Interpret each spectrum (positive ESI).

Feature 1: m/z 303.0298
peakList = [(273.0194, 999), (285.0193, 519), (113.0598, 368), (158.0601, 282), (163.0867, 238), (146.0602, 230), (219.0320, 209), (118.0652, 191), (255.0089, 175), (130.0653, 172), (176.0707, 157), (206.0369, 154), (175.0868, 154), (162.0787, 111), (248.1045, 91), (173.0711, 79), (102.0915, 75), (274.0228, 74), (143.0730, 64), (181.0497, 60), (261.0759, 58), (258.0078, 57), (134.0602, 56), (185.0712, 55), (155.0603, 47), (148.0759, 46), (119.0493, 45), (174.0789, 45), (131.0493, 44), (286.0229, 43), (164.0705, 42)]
Ion C12H13Cl2N2O3+, likely [M+H]+ of C12H12Cl2N2O3; structure open. RT = 54 s.
Peak formulas, by exact mass: 113.0598: C6H9O2+; 118.0652: C8H8N+; 119.0493: C8H7O+; 130.0653: C9H8N+; 131.0493: C9H7O+; 134.0602: C8H8NO+; 146.0602: C9H8NO+; 148.0759: C9H10NO+; 155.0603: C10H7N2+; 158.0601: C10H8NO+; 162.0787: C9H10N2O+•; 163.0867: C9H11N2O+; 164.0705: C9H10NO2+; 173.0711: C10H9N2O+; 175.0868: C10H11N2O+; 176.0707: C10H10NO2+; 185.0712: C11H9N2O+; 206.0369: C11H9ClNO+; 219.0320: C11H8ClN2O+; 255.0089: C11H9Cl2N2O+; 258.0078: C11H10Cl2NO2+; 273.0194: C11H11Cl2N2O2+; 285.0193: C12H11Cl2N2O2+

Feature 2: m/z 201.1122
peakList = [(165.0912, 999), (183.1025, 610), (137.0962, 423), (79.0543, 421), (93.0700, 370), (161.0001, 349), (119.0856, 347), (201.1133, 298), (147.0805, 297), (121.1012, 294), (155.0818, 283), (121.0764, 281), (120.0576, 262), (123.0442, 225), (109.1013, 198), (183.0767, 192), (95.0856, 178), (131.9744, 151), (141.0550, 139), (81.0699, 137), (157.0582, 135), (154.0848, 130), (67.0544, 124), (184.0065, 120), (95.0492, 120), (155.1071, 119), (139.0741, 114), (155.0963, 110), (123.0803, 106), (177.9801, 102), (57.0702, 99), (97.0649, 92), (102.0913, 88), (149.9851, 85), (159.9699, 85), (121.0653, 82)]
Ion formula C10H17O4+; adduct and structure open. RT = 55 s.
Peak formulas, by exact mass: 57.0702: C4H9+; 67.0544: C5H7+; 79.0543: C6H7+; 81.0699: C6H9+; 93.0700: C7H9+; 95.0492: C6H7O+; 95.0856: C7H11+; 97.0649: C6H9O+; 109.1013: C8H13+; 119.0856: C9H11+; 120.0576: C8H8O+•; 121.0653: C8H9O+; 123.0442: C7H7O2+; 123.0803: C8H11O+; 137.0962: C9H13O+; 141.0550: C7H9O3+; 147.0805: C10H11O+; 155.1071: C9H15O2+; 165.0912: C10H13O2+; 183.1025: C10H15O3+; 201.1133: C10H17O4+ precursor

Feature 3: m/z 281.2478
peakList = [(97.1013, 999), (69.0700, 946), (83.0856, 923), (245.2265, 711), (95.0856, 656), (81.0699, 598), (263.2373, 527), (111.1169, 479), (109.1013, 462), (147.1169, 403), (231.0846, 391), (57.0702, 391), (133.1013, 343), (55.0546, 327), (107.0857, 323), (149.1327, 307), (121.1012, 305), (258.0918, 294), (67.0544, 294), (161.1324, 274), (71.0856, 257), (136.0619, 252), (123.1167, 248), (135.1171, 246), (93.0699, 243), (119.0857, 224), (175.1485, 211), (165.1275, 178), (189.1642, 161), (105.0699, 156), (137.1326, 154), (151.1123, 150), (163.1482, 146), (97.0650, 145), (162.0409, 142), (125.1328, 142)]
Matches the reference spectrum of FA 18:2: C18H32O2, ion [M+H]+. Double-bond position and branching are not determined. Belongs to fatty acid. RT = 55 s.
Peak formulas, by exact mass: 57.0702: C4H9+; 67.0544: C5H7+; 69.0700: C5H9+; 71.0856: C5H11+; 81.0699: C6H9+; 83.0856: C6H11+; 93.0699: C7H9+; 95.0856: C7H11+; 97.0650: C6H9O+; 97.1013: C7H13+; 105.0699: C8H9+; 107.0857: C8H11+; 109.1013: C8H13+; 111.1169: C8H15+; 119.0857: C9H11+; 123.1167: C9H15+; 125.1328: C9H17+; 135.1171: C10H15+; 137.1326: C10H17+; 147.1169: C11H15+; 149.1327: C11H17+; 151.1123: C10H15O+; 163.1482: C12H19+; 165.1275: C11H17O+; 245.2265: C18H29+; 263.2373: C18H31O+

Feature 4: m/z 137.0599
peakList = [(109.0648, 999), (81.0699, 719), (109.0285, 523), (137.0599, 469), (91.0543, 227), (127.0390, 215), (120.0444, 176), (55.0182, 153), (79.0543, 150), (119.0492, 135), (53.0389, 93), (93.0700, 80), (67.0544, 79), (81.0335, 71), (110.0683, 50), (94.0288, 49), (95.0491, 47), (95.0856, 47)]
Ion formula C8H9O2+; adduct and structure open. RT = 56 s.
Peak formulas, by exact mass: 53.0389: C4H5+; 55.0182: C3H3O+; 67.0544: C5H7+; 79.0543: C6H7+; 81.0335: C5H5O+; 81.0699: C6H9+; 91.0543: C7H7+; 93.0700: C7H9+; 95.0491: C6H7O+; 109.0285: C6H5O2+; 109.0648: C7H9O+; 119.0492: C8H7O+; 137.0599: C8H9O2+ precursor

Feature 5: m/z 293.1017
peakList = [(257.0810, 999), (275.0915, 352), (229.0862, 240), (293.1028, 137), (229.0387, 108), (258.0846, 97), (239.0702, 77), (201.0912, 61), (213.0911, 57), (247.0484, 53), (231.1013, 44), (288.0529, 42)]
[M+H]+ of C15H16O6. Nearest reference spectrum Altenuene, COc1cc(O)c2c(c1)C1=CC(O)C(O)CC1(C)OC2=O; the fit is partial, so an isomer is as likely. (Organoheterocyclic compounds > Benzopyrans). RT = 57 s.
Peak formulas, by exact mass: 201.0912: C13H13O2+; 213.0911: C14H13O2+; 229.0862: C14H13O3+; 231.1013: C14H15O3+; 239.0702: C15H11O3+; 257.0810: C15H13O4+; 275.0915: C15H15O5+; 293.1028: C15H17O6+ precursor

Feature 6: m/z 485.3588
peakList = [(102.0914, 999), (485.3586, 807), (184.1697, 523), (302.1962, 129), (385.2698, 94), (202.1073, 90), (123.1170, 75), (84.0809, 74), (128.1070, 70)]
Ion C26H49N2O6+, likely [M+H]+ of C26H48N2O6; structure open. Class: Piperidines. RT = 58 s.
Possible structures for C26H48N2O6 [M+H]+ (probability): CC1(C)CC(OC(=O)CCC(=O)OC2CC(C)(C)N(CCO)C(C)(C)C2)CC(C)(C)N1CCO (0.49); CCON1C(C)(C)CC(OC(=O)CCC(=O)OC2CC(C)(C)N(OCC)C(C)(C)C2)CC1(C)C (0.05); something else (0.46)
Peak formulas, by exact mass: 84.0809: C5H10N+; 102.0914: C5H12NO+; 123.1170: C9H15+; 128.1070: C7H14NO+; 184.1697: C11H22NO+; 202.1073: C9H16NO4+; 302.1962: C15H28NO5+; 385.2698: C20H37N2O5+; 485.3586: C26H49N2O6+ precursor

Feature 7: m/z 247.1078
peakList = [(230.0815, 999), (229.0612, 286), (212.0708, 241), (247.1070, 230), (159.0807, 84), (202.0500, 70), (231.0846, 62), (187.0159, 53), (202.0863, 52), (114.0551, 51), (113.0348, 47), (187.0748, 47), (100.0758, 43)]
Ion C13H15N2O3+, likely [M+NH4]+ of C13H11NO3; structure open. RT = 60 s.
Peak formulas, by exact mass: 100.0758: C5H10NO+; 113.0348: C4H5N2O2+; 114.0551: C5H8NO2+; 159.0807: C11H11O+; 187.0748: C12H11O2+; 202.0500: C11H8NO3+; 202.0863: C12H12NO2+; 212.0708: C13H10NO2+; 230.0815: C13H12NO3+; 247.1070: C13H15N2O3+ precursor

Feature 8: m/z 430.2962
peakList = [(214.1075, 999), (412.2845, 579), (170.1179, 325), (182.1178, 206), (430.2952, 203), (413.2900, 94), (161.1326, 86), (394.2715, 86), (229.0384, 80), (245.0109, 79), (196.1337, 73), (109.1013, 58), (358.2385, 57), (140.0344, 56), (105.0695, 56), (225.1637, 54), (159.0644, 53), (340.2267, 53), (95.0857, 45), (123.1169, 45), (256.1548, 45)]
C26H39NO4, [M+H]+: CCC(C)c1c(O)c(C(=O)C2C3C(C)CC(C)CC3C=CC2C2(C)OC2C)c(O)n1C or an isomer (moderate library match). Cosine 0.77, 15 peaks. RT = 61 s.
Peak formulas, by exact mass: 95.0857: C7H11+; 105.0695: C8H9+; 109.1013: C8H13+; 140.0344: C6H6NO3+; 161.1326: C12H17+; 170.1179: C9H16NO2+; 182.1178: C10H16NO2+; 196.1337: C11H18NO2+; 214.1075: C10H16NO4+; 225.1637: C17H21+; 340.2267: C22H30NO2+; 358.2385: C22H32NO3+; 412.2845: C26H38NO3+; 430.2952: C26H40NO4+ precursor

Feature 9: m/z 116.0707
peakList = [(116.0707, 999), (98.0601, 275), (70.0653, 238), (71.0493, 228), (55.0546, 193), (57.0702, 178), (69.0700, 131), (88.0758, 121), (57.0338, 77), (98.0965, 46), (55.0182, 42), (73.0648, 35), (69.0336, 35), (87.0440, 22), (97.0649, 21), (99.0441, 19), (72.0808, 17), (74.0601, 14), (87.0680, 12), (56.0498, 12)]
Ion formula C5H10NO2+; adduct and structure open. RT = 63 s.
Peak formulas, by exact mass: 55.0182: C3H3O+; 55.0546: C4H7+; 56.0498: C3H6N+; 57.0338: C3H5O+; 57.0702: C4H9+; 69.0336: C4H5O+; 70.0653: C4H8N+; 71.0493: C4H7O+; 72.0808: C4H10N+; 73.0648: C4H9O+; 74.0601: C3H8NO+; 87.0440: C4H7O2+; 88.0758: C4H10NO+; 98.0601: C5H8NO+; 99.0441: C5H7O2+; 116.0707: C5H10NO2+ precursor

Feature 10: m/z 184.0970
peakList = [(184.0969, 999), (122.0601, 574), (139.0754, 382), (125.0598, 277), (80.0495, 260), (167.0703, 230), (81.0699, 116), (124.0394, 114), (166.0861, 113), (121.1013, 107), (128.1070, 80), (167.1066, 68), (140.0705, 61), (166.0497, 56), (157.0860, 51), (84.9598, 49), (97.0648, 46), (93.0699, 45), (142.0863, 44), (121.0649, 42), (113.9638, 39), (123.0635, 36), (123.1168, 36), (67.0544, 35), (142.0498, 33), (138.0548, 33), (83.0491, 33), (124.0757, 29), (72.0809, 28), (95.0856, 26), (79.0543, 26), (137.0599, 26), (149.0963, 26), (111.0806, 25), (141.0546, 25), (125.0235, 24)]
Ion formula C9H14NO3+; adduct and structure open. RT = 64 s.
Peak formulas, by exact mass: 67.0544: C5H7+; 72.0809: C4H10N+; 79.0543: C6H7+; 80.0495: C5H6N+; 81.0699: C6H9+; 83.0491: C5H7O+; 93.0699: C7H9+; 95.0856: C7H11+; 97.0648: C6H9O+; 111.0806: C7H11O+; 121.0649: C8H9O+; 122.0601: C7H8NO+; 124.0394: C6H6NO2+; 124.0757: C7H10NO+; 125.0235: C6H5O3+; 125.0598: C7H9O2+; 128.1070: C7H14NO+; 137.0599: C8H9O2+; 138.0548: C7H8NO2+; 139.0754: C8H11O2+; 140.0705: C7H10NO2+; 141.0546: C7H9O3+; 142.0498: C6H8NO3+; 142.0863: C7H12NO2+; 157.0860: C8H13O3+; 166.0861: C9H12NO2+; 167.0703: C9H11O3+; 184.0969: C9H14NO3+ precursor

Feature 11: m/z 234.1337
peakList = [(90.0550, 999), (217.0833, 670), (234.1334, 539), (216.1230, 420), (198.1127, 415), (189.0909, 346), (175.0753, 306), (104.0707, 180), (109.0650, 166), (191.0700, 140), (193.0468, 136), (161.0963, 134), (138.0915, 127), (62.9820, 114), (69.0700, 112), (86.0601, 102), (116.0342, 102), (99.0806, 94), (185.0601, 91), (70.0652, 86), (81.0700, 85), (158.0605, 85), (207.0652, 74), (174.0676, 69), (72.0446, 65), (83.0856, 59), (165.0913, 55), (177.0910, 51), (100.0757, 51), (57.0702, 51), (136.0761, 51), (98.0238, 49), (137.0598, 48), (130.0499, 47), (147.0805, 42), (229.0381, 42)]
Ion C10H20NO5+, likely [M+H]+ of C10H19NO5; structure open. RT = 65 s.
Possible structures for C10H19NO5 [M+H]+ (probability): CC(O)C(C)(C)C(O)C(=O)NCCC(=O)O (0.12); something else (0.88)
Peak formulas, by exact mass: 57.0702: C4H9+; 69.0700: C5H9+; 70.0652: C4H8N+; 72.0446: C3H6NO+; 81.0700: C6H9+; 83.0856: C6H11+; 86.0601: C4H8NO+; 90.0550: C3H8NO2+; 98.0238: C4H4NO2+; 99.0806: C6H11O+; 100.0757: C5H10NO+; 104.0707: C4H10NO2+; 109.0650: C7H9O+; 116.0342: C4H6NO3+; 130.0499: C5H8NO3+; 136.0761: C8H10NO+; 137.0598: C8H9O2+; 138.0915: C8H12NO+; 198.1127: C10H16NO3+; 216.1230: C10H18NO4+; 234.1334: C10H20NO5+ precursor

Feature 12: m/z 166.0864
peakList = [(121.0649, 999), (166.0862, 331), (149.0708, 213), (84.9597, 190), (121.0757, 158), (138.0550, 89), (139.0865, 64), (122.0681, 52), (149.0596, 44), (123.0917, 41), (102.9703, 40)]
Ion formula C9H12NO2+; adduct and structure open. RT = 67 s.
Peak formulas, by exact mass: 121.0649: C8H9O+; 138.0550: C7H8NO2+; 149.0596: C9H9O2+; 166.0862: C9H12NO2+ precursor

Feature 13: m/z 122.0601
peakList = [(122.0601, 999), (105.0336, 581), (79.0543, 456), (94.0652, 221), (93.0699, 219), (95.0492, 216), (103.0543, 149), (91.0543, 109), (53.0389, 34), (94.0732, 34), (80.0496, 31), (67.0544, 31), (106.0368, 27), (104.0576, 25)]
Ion formula C7H8NO+; adduct and structure open. Class: Benzene and substituted derivatives. RT = 67 s.
Peak formulas, by exact mass: 53.0389: C4H5+; 67.0544: C5H7+; 79.0543: C6H7+; 80.0496: C5H6N+; 94.0652: C6H8N+; 95.0492: C6H7O+; 105.0336: C7H5O+; 122.0601: C7H8NO+ precursor

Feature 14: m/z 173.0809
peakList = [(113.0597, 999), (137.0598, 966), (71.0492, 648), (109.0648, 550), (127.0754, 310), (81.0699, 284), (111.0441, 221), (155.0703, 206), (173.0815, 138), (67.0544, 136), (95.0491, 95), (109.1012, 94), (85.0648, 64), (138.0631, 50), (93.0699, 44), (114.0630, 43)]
Ion formula C8H13O4+; adduct and structure open. RT = 67 s.
Peak formulas, by exact mass: 67.0544: C5H7+; 71.0492: C4H7O+; 81.0699: C6H9+; 85.0648: C5H9O+; 93.0699: C7H9+; 95.0491: C6H7O+; 109.0648: C7H9O+; 111.0441: C6H7O2+; 113.0597: C6H9O2+; 127.0754: C7H11O2+; 137.0598: C8H9O2+; 155.0703: C8H11O3+; 173.0815: C8H13O4+ precursor

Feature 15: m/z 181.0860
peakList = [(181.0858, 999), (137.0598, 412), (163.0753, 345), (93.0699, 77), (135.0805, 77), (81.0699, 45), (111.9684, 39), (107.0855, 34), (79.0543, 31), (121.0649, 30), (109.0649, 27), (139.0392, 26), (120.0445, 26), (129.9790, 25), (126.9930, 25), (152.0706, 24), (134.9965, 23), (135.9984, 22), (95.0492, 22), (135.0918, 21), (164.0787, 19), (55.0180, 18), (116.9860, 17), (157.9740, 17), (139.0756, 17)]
Ion formula C10H13O3+; adduct and structure open. RT = 68 s.
Peak formulas, by exact mass: 55.0180: C3H3O+; 79.0543: C6H7+; 81.0699: C6H9+; 93.0699: C7H9+; 95.0492: C6H7O+; 107.0855: C8H11+; 109.0649: C7H9O+; 121.0649: C8H9O+; 135.0805: C9H11O+; 137.0598: C8H9O2+; 139.0392: C7H7O3+; 139.0756: C8H11O2+; 163.0753: C10H11O2+; 181.0858: C10H13O3+ precursor

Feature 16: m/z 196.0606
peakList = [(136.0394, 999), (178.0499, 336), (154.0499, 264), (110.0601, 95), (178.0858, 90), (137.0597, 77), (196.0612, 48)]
Ion C9H10NO4+, likely [M+H]+ of C9H9NO4; structure open. RT = 69 s.
Peak formulas, by exact mass: 110.0601: C6H8NO+; 136.0394: C7H6NO2+; 137.0597: C8H9O2+; 154.0499: C7H8NO3+; 178.0499: C9H8NO3+; 196.0612: C9H10NO4+ precursor

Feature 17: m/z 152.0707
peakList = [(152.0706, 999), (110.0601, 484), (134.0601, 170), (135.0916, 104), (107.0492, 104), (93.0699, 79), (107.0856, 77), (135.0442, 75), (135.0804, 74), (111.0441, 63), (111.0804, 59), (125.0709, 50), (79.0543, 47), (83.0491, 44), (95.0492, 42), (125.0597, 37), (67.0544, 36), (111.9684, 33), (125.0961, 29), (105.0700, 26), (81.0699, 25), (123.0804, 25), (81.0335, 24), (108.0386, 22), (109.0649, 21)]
Ion formula C8H10NO2+; adduct and structure open. RT = 71 s.
Peak formulas, by exact mass: 67.0544: C5H7+; 79.0543: C6H7+; 81.0335: C5H5O+; 81.0699: C6H9+; 83.0491: C5H7O+; 93.0699: C7H9+; 95.0492: C6H7O+; 107.0492: C7H7O+; 109.0649: C7H9O+; 110.0601: C6H8NO+; 111.0441: C6H7O2+; 125.0597: C7H9O2+; 134.0601: C8H8NO+; 135.0442: C8H7O2+; 152.0706: C8H10NO2+ precursor

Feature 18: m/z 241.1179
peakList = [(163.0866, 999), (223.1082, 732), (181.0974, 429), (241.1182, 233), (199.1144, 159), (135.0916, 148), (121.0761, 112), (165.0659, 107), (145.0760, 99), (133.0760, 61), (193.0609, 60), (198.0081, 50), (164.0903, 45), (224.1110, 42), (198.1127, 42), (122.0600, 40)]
Ion C11H17N2O4+, likely [M+H]+ of C11H16N2O4; structure open. RT = 71 s.
Peak formulas, by exact mass: 121.0761: C7H9N2+; 122.0600: C7H8NO+; 133.0760: C8H9N2+; 135.0916: C8H11N2+; 145.0760: C9H9N2+; 163.0866: C9H11N2O+; 165.0659: C8H9N2O2+; 181.0974: C9H13N2O2+; 193.0609: C9H9N2O3+; 198.1127: C10H16NO3+; 223.1082: C11H15N2O3+; 241.1182: C11H17N2O4+ precursor

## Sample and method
Source: Alternaria
Mass spectrometer: Q Exactive
Preparation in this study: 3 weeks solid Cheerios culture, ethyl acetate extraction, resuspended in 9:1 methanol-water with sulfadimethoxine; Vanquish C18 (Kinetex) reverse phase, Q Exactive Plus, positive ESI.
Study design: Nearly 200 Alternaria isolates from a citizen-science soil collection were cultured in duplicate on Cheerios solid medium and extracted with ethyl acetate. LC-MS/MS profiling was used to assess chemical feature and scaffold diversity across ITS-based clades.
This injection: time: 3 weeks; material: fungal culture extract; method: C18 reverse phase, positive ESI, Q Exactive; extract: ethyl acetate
Dataset: Chemical and Genetic Fungal Diversity
